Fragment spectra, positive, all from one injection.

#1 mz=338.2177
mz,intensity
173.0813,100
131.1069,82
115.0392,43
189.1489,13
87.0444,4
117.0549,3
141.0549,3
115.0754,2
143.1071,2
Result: C15H32NO7+; most likely C15H28O7 as [M+NH4]+. No structure assigned. RT = 7.6 min.
Assigned peaks: 115.0392: C5H7O3+; 131.1069: C7H15O2+; 173.0813: C8H13O4+; 189.1489: C10H21O3+

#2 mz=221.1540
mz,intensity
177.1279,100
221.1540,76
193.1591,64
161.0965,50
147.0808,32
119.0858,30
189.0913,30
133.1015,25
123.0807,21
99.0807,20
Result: The ion is C14H21O2+. RT = 7.6 min.
Assigned peaks: 99.0807: C6H11O+; 119.0858: C9H11+; 123.0807: C8H11O+ (loss of C6H10O); 133.1015: C10H13+ (loss of C4H8O2); 147.0808: C10H11O+ (loss of C4H10O); 161.0965: C11H13O+ (loss of C3H8O); 177.1279: C12H17O+ (loss of C2H4O); 193.1591: C13H21O+ (loss of CO); 221.1540: precursor

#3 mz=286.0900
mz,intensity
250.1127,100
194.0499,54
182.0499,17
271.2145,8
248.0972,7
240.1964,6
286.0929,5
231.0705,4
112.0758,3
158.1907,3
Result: Unassigned. RT = 7.6 min

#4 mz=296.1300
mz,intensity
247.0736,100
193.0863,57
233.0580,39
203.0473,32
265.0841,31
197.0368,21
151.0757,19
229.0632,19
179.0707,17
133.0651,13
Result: Unassigned. RT = 7.7 min

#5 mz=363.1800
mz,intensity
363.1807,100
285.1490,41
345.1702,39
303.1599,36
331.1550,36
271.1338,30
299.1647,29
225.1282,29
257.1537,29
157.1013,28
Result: The ion is C20H27O6+. RT = 7.7 min.
Assigned peaks: 157.1013: C12H13+; 225.1282: C16H17O+; 257.1537: C17H21O2+; 271.1338: C17H19O3+ (loss of C3H8O3); 285.1490: C18H21O3+ (loss of C2H6O3); 299.1647: C19H23O3+ (loss of CH2O2 + H2O); 303.1599: C18H23O4+ (loss of C2H4O2); 331.1550: C19H23O5+ (loss of CH4O); 345.1702: C20H25O5+ (loss of H2O); 363.1807: precursor

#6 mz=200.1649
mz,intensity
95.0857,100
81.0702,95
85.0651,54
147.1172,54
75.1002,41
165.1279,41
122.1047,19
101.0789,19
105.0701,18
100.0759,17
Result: The ion is C11H22NO2+. RT = 7.7 min.
Assigned peaks: 81.0702: C6H9+; 85.0651: C5H9O+; 95.0857: C7H11+; 100.0759: C5H10NO+; 105.0701: C8H9+ (loss of C3H13NO2); 147.1172: C11H15+ (loss of 2 H2O + NH3); 165.1279: C11H17O+ (loss of H2O + NH3)

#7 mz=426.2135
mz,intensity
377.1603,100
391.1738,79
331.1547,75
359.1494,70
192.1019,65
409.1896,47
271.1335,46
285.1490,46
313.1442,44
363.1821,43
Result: The ion is C21H32NO8+. RT = 7.7 min.
Assigned peaks: 192.1019: C11H14NO2+; 285.1490: C18H21O3+; 313.1442: C19H21O4+; 331.1547: C19H23O5+ (loss of C2H9NO3); 359.1494: C20H23O6+ (loss of CH9NO2); 363.1821: C20H27O6+ (loss of CH5NO2); 377.1603: C20H25O7+ (loss of CH7NO)

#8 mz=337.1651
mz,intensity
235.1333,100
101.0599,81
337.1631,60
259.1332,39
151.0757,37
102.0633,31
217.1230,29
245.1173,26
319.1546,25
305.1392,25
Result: Unassigned. RT = 7.7 min

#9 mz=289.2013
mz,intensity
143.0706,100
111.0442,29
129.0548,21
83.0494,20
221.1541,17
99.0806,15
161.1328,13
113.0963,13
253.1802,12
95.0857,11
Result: C15H29O5+; most likely C15H28O5 as [M+H]+. No structure assigned. RT = 7.7 min.
Assigned peaks: 83.0494: C5H7O+; 95.0857: C7H11+; 99.0806: C6H11O+; 111.0442: C6H7O2+; 113.0963: C7H13O+; 129.0548: C6H9O3+; 143.0706: C7H11O3+; 161.1328: C12H17+; 221.1541: C14H21O2+ (loss of CH8O3); 253.1802: C15H25O3+ (loss of 2 H2O)

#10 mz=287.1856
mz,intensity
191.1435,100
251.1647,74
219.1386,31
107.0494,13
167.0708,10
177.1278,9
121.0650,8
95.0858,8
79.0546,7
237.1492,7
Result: C15H27O5+; most likely C15H26O5 as [M+H]+. No structure assigned. RT = 7.8 min.
Assigned peaks: 79.0546: C6H7+; 95.0858: C7H11+; 107.0494: C7H7O+; 121.0650: C8H9O+; 177.1278: C12H17O+; 191.1435: C13H19O+ (loss of C2H8O4); 219.1386: C14H19O2+ (loss of CH8O3); 237.1492: C14H21O3+ (loss of CH6O2); 251.1647: C15H23O3+ (loss of 2 H2O)

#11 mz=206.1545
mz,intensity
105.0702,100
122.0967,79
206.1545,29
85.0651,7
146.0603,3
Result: C13H20NO+; most likely C13H19NO as [M+H]+. No structure assigned. Class: Fatty Acyls. RT = 7.8 min.
Structure candidates for C13H19NO [M+H]+, most likely first: N-(2-phenylethyl)pentanamide, CCCCC(=O)NCCc1ccccc1: 0.19; 3-methyl-n-(2-phenylethyl)butanamide, CC(C)CC(=O)NCCc1ccccc1: 0.19; 2-Methylbutyric acid 2-phenylethylamide, CCC(C)C(=O)NCCc1ccccc1: 0.03; none of these: 0.59
Assigned peaks: 85.0651: C5H9O+; 105.0702: C8H9+; 122.0967: C8H12N+ (loss of C5H8O); 206.1545: precursor

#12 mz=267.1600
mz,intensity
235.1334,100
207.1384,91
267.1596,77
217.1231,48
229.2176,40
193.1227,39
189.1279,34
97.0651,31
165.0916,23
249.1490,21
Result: The ion is C15H23O4+. RT = 7.8 min.
Assigned peaks: 97.0651: C6H9O+; 165.0916: C10H13O2+; 189.1279: C13H17O+ (loss of C2H6O3); 193.1227: C12H17O2+ (loss of C3H6O2); 207.1384: C13H19O2+ (loss of C2H4O2); 217.1231: C14H17O2+ (loss of CH6O2); 235.1334: C14H19O3+ (loss of CH4O); 249.1490: C15H21O3+ (loss of H2O); 267.1596: precursor

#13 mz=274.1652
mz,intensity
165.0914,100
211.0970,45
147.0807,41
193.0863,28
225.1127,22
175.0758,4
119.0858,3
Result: C13H24NO5+; most likely C13H20O5 as [M+NH4]+. No structure assigned. RT = 7.8 min.
Assigned peaks: 147.0807: C10H11O+; 165.0914: C10H13O2+; 193.0863: C11H13O3+ (loss of C2H11NO2); 211.0970: C11H15O4+ (loss of C2H9NO); 225.1127: C12H17O4+ (loss of CH7NO)

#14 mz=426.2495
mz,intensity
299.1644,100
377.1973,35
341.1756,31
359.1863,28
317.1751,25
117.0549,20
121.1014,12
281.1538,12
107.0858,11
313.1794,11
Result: C22H36NO7+; most likely C22H32O7 as [M+NH4]+. No structure assigned. RT = 7.8 min.
Assigned peaks: 107.0858: C8H11+; 117.0549: C5H9O3+; 121.1014: C9H13+; 281.1538: C19H21O2+; 299.1644: C19H23O3+; 313.1794: C20H25O3+; 317.1751: C19H25O4+; 341.1756: C21H25O4+ (loss of CH11NO3); 359.1863: C21H27O5+ (loss of CH9NO2); 377.1973: C21H29O6+ (loss of CH7NO)

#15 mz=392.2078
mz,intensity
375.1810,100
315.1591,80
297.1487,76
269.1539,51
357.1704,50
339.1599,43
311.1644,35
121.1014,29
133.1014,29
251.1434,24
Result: C21H30NO6+; most likely C21H26O6 as [M+NH4]+. No structure assigned. RT = 7.9 min.
Assigned peaks: 121.1014: C9H13+; 133.1014: C10H13+; 251.1434: C18H19O+; 269.1539: C18H21O2+; 297.1487: C19H21O3+ (loss of C2H9NO3); 311.1644: C20H23O3+ (loss of CH7NO3); 315.1591: C19H23O4+ (loss of C2H7NO2); 339.1599: C21H23O4+ (loss of 2 H2O + NH3); 357.1704: C21H25O5+ (loss of H2O + NH3); 375.1810: C21H27O6+ (loss of NH3)

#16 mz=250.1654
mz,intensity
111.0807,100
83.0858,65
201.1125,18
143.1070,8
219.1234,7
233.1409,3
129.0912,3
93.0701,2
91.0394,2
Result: The ion is C11H24NO5+. RT = 7.9 min.
Assigned peaks: 83.0858: C6H11+; 111.0807: C7H11O+; 143.1070: C8H15O2+; 201.1125: C10H17O4+ (loss of CH7NO); 219.1234: C10H19O5+ (loss of CH5N)

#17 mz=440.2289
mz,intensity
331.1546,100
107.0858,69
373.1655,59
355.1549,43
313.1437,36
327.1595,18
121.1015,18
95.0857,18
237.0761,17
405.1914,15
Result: C22H34NO8+; most likely C22H30O8 as [M+NH4]+. No structure assigned. RT = 7.9 min.
Assigned peaks: 95.0857: C7H11+; 107.0858: C8H11+; 121.1015: C9H13+; 237.0761: C12H13O5+; 313.1437: C19H21O4+; 327.1595: C20H23O4+; 331.1546: C19H23O5+; 355.1549: C21H23O5+ (loss of CH11NO3); 373.1655: C21H25O6+ (loss of CH9NO2); 405.1914: C22H29O7+ (loss of H2O + NH3)

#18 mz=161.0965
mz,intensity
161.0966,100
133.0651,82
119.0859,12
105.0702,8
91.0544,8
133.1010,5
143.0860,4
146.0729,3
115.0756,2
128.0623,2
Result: The ion is C11H13O+. RT = 7.9 min.
Assigned peaks: 91.0544: C7H7+ (loss of C4H6O); 105.0702: C8H9+ (loss of C3H4O); 119.0859: C9H11+ (loss of C2H2O); 133.0651: C9H9O+ (loss of C2H4); 133.1010: C10H13+ (loss of CO); 143.0860: C11H11+ (loss of H2O); 161.0966: precursor

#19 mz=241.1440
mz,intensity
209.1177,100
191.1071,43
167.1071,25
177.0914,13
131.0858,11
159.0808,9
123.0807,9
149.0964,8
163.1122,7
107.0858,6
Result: C13H21O4+; most likely C13H20O4 as [M+H]+. No structure assigned. RT = 7.9 min.
Assigned peaks: 107.0858: C8H11+; 123.0807: C8H11O+; 131.0858: C10H11+; 149.0964: C10H13O+ (loss of C3H8O3); 159.0808: C11H11O+ (loss of C2H10O3); 163.1122: C11H15O+ (loss of C2H6O3); 167.1071: C10H15O2+ (loss of C3H6O2); 177.0914: C11H13O2+ (loss of C2H8O2); 191.1071: C12H15O2+ (loss of CH6O2); 209.1177: C12H17O3+ (loss of CH4O)

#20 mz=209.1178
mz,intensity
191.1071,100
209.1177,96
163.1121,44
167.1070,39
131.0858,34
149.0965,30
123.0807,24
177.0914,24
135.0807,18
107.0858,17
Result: The ion is C12H17O3+. Possibly an in-source product of scan 19. RT = 7.9 min.
Assigned peaks: 107.0858: C8H11+; 123.0807: C8H11O+ (loss of C4H6O2); 131.0858: C10H11+ (loss of C2H6O3); 135.0807: C9H11O+ (loss of C3H6O2); 149.0965: C10H13O+ (loss of C2H4O2); 163.1121: C11H15O+ (loss of CH2O2); 167.1070: C10H15O2+ (loss of C2H2O); 177.0914: C11H13O2+ (loss of CH4O); 191.1071: C12H15O2+ (loss of H2O); 209.1177: precursor

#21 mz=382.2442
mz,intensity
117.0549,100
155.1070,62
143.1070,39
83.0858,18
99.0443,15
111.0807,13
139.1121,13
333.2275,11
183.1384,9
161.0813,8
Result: C17H36NO8+; most likely C17H32O8 as [M+NH4]+. No structure assigned. RT = 8.0 min.
Assigned peaks: 83.0858: C6H11+; 99.0443: C5H7O2+; 111.0807: C7H11O+; 117.0549: C5H9O3+; 139.1121: C9H15O+; 143.1070: C8H15O2+; 155.1070: C9H15O2+; 161.0813: C7H13O4+; 183.1384: C11H19O2+

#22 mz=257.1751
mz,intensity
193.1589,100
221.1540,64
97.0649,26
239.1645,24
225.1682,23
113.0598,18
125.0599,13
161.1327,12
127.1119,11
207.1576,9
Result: The ion is C14H25O4+. RT = 8.0 min.
Assigned peaks: 97.0649: C6H9O+; 113.0598: C6H9O2+; 125.0599: C7H9O2+; 127.1119: C8H15O+; 161.1327: C12H17+ (loss of C2H8O4); 193.1589: C13H21O+ (loss of CH2O2 + H2O); 221.1540: C14H21O2+ (loss of 2 H2O); 239.1645: C14H23O3+ (loss of H2O)

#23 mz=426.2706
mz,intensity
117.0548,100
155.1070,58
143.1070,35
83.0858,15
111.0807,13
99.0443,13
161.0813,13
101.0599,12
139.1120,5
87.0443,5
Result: C19H40NO9+; most likely C19H36O9 as [M+NH4]+. No structure assigned. RT = 8.0 min.
Structure candidates for C19H36O9 [M+NH4]+, most likely first: COC(=O)CCCCCCOCCOCCOCCOCCOCC(=O)OC (in silico): 0.11; none of these: 0.89
Assigned peaks: 83.0858: C6H11+; 87.0443: C4H7O2+; 99.0443: C5H7O2+; 101.0599: C5H9O2+; 111.0807: C7H11O+; 117.0548: C5H9O3+; 139.1120: C9H15O+; 143.1070: C8H15O2+; 155.1070: C9H15O2+; 161.0813: C7H13O4+

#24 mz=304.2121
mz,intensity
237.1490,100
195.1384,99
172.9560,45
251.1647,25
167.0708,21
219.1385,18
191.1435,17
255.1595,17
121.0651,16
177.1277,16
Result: C15H30NO5+; most likely C15H26O5 as [M+NH4]+. No structure assigned. RT = 8.0 min.
Assigned peaks: 121.0651: C8H9O+; 167.0708: C9H11O3+; 177.1277: C12H17O+; 191.1435: C13H19O+; 195.1384: C12H19O2+; 219.1385: C14H19O2+ (loss of CH11NO3); 237.1490: C14H21O3+ (loss of CH9NO2); 251.1647: C15H23O3+ (loss of 2 H2O + NH3); 255.1595: C14H23O4+ (loss of CH7NO)

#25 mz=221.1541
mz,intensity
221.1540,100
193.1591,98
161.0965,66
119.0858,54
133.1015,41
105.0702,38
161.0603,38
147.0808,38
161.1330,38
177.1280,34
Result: The ion is C14H21O2+. Possibly an in-source product of scan 22. RT = 8.0 min.
Assigned peaks: 105.0702: C8H9+; 119.0858: C9H11+; 133.1015: C10H13+ (loss of C4H8O2); 147.0808: C10H11O+ (loss of C4H10O); 161.0965: C11H13O+ (loss of C3H8O); 161.1330: C12H17+ (loss of C2H4O2); 177.1280: C12H17O+ (loss of C2H4O); 193.1591: C13H21O+ (loss of CO); 221.1540: precursor

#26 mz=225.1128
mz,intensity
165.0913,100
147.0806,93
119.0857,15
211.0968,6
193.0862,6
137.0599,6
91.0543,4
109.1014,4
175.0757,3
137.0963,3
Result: The ion is C12H17O4+. RT = 8.0 min.
Assigned peaks: 119.0857: C9H11+; 137.0599: C8H9O2+ (loss of C4H8O2); 147.0806: C10H11O+ (loss of C2H6O3); 165.0913: C10H13O2+ (loss of C2H4O2); 193.0862: C11H13O3+ (loss of CH4O); 211.0968: C11H15O4+ (loss of CH2)

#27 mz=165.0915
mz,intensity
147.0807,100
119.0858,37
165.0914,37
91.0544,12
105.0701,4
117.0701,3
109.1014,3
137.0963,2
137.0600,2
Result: The ion is C10H13O2+. RT = 8.0 min.
Assigned peaks: 91.0544: C7H7+ (loss of C3H6O2); 105.0701: C8H9+ (loss of C2H4O2); 119.0858: C9H11+ (loss of CH2O2); 147.0807: C10H11O+ (loss of H2O); 165.0914: precursor

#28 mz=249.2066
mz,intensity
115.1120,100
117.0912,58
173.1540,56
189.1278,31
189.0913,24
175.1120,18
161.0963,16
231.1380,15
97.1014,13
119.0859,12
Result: C13H29O4+; most likely C13H28O4 as [M+H]+. No structure assigned. Class: Organooxygen compounds. RT = 8.1 min.
Assigned peaks: 97.1014: C7H13+; 115.1120: C7H15O+; 117.0912: C6H13O2+; 119.0859: C9H11+; 173.1540: C10H21O2+ (loss of C3H8O2)

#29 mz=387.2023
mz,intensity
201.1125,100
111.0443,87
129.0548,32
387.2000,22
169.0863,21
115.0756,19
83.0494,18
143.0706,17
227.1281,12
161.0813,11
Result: Tentative composition C19H31O8+. RT = 8.1 min.
Assigned peaks: 83.0494: C5H7O+; 111.0443: C6H7O2+; 115.0756: C6H11O2+; 129.0548: C6H9O3+; 143.0706: C7H11O3+; 161.0813: C7H13O4+; 169.0863: C9H13O3+; 201.1125: C10H17O4+; 227.1281: C12H19O4+; 387.2000: precursor

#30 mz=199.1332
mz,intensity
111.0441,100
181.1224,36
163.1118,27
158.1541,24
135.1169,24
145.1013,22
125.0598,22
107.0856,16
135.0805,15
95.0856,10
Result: The ion is C11H19O3+. RT = 8.1 min.
Assigned peaks: 95.0856: C7H11+; 107.0856: C8H11+ (loss of C3H8O3); 111.0441: C6H7O2+ (loss of C5H12O); 125.0598: C7H9O2+ (loss of C4H10O); 135.0805: C9H11O+ (loss of C2H8O2); 135.1169: C10H15+ (loss of CH2O2 + H2O); 145.1013: C11H13+ (loss of 3 H2O); 163.1118: C11H15O+ (loss of 2 H2O); 181.1224: C11H17O2+ (loss of H2O)

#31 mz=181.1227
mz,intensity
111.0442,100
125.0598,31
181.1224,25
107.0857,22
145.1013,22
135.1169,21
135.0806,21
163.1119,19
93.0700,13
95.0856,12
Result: The ion is C11H17O2+. RT = 8.1 min.
Assigned peaks: 93.0700: C7H9+ (loss of C4H8O2); 95.0856: C7H11+ (loss of C4H6O2); 107.0857: C8H11+ (loss of C3H6O2); 111.0442: C6H7O2+ (loss of C5H10); 125.0598: C7H9O2+ (loss of C4H8); 135.0806: C9H11O+ (loss of C2H6O); 135.1169: C10H15+ (loss of CH2O2); 145.1013: C11H13+ (loss of 2 H2O); 163.1119: C11H15O+ (loss of H2O); 181.1224: precursor

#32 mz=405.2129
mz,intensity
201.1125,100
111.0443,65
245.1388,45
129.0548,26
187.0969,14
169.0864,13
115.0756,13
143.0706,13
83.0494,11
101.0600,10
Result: C19H33O9+; most likely C19H32O9 as [M+H]+. No structure assigned. RT = 8.1 min.
Assigned peaks: 83.0494: C5H7O+; 101.0600: C5H9O2+; 111.0443: C6H7O2+; 115.0756: C6H11O2+; 129.0548: C6H9O3+; 143.0706: C7H11O3+; 169.0864: C9H13O3+; 187.0969: C9H15O4+; 201.1125: C10H17O4+; 245.1388: C12H21O5+

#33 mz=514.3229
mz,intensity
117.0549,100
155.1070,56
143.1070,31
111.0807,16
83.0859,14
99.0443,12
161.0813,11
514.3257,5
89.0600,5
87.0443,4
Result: C23H48NO11+; most likely C23H44O11 as [M+NH4]+. No structure assigned. RT = 8.1 min.
Assigned peaks: 83.0859: C6H11+; 87.0443: C4H7O2+; 89.0600: C4H9O2+; 99.0443: C5H7O2+; 111.0807: C7H11O+; 117.0549: C5H9O3+; 143.1070: C8H15O2+; 155.1070: C9H15O2+; 161.0813: C7H13O4+; 514.3257: precursor

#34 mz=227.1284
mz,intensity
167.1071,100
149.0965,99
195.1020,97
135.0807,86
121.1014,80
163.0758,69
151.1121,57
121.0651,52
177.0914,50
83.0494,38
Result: C12H19O4+; most likely C12H18O4 as [M+H]+. No structure assigned. RT = 8.1 min.
Assigned peaks: 83.0494: C5H7O+; 121.0651: C8H9O+; 121.1014: C9H13+; 135.0807: C9H11O+ (loss of C3H8O3); 149.0965: C10H13O+ (loss of C2H6O3); 151.1121: C10H15O+ (loss of C2H4O3); 163.0758: C10H11O2+ (loss of C2H8O2); 167.1071: C10H15O2+ (loss of C2H4O2); 177.0914: C11H13O2+ (loss of CH6O2); 195.1020: C11H15O3+ (loss of CH4O)

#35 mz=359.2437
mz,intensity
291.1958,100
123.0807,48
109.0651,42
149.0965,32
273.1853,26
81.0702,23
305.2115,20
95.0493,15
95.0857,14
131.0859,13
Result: C19H35O6+; most likely C19H34O6 as [M+H]+. No structure assigned. Class: Fatty Acyls. RT = 8.1 min.
Assigned peaks: 81.0702: C6H9+; 95.0493: C6H7O+; 95.0857: C7H11+; 109.0651: C7H9O+; 123.0807: C8H11O+; 131.0859: C10H11+; 149.0965: C10H13O+; 273.1853: C18H25O2+ (loss of CH10O4); 291.1958: C18H27O3+ (loss of CH8O3); 305.2115: C19H29O3+ (loss of 3 H2O)

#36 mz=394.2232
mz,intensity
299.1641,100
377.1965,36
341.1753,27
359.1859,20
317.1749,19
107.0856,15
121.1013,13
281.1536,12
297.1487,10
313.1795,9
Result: C21H32NO6+; most likely C21H28O6 as [M+NH4]+. No structure assigned. RT = 8.2 min.
Assigned peaks: 107.0856: C8H11+; 121.1013: C9H13+; 281.1536: C19H21O2+; 297.1487: C19H21O3+ (loss of C2H11NO3); 299.1641: C19H23O3+ (loss of C2H9NO3); 313.1795: C20H25O3+ (loss of CH7NO3); 317.1749: C19H25O4+ (loss of C2H7NO2); 341.1753: C21H25O4+ (loss of 2 H2O + NH3); 359.1859: C21H27O5+ (loss of H2O + NH3); 377.1965: C21H29O6+ (loss of NH3)

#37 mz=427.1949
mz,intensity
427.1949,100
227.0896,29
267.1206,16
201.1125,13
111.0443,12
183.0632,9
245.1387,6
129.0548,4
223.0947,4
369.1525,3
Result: C19H32NaO9+; most likely C19H32O9 as [M+Na]+. No structure assigned. RT = 8.2 min.
Assigned peaks: 111.0443: C6H7O2+; 129.0548: C6H9O3+; 183.0632: C7H12NaO4+; 201.1125: C10H17O4+; 223.0947: C10H16NaO4+; 227.0896: C9H16NaO5+; 245.1387: C12H21O5+; 267.1206: C12H20NaO5+; 369.1525: C16H26NaO8+ (loss of C3H6O); 427.1949: precursor

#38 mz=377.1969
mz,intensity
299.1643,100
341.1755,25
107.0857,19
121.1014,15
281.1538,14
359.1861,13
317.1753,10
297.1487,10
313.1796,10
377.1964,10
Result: The ion is C21H29O6+. Co-elutes with scan 36, which gives this ion as a fragment: possibly formed in the source. RT = 8.2 min.
Assigned peaks: 107.0857: C8H11+; 121.1014: C9H13+; 281.1538: C19H21O2+ (loss of C2H8O4); 297.1487: C19H21O3+ (loss of C2H8O3); 299.1643: C19H23O3+ (loss of C2H6O3); 313.1796: C20H25O3+ (loss of CH2O2 + H2O); 317.1753: C19H25O4+ (loss of C2H4O2); 341.1755: C21H25O4+ (loss of 2 H2O); 359.1861: C21H27O5+ (loss of H2O); 377.1964: precursor

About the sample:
Source given for the study: environmental samples
MS platform: Q Exactive
Study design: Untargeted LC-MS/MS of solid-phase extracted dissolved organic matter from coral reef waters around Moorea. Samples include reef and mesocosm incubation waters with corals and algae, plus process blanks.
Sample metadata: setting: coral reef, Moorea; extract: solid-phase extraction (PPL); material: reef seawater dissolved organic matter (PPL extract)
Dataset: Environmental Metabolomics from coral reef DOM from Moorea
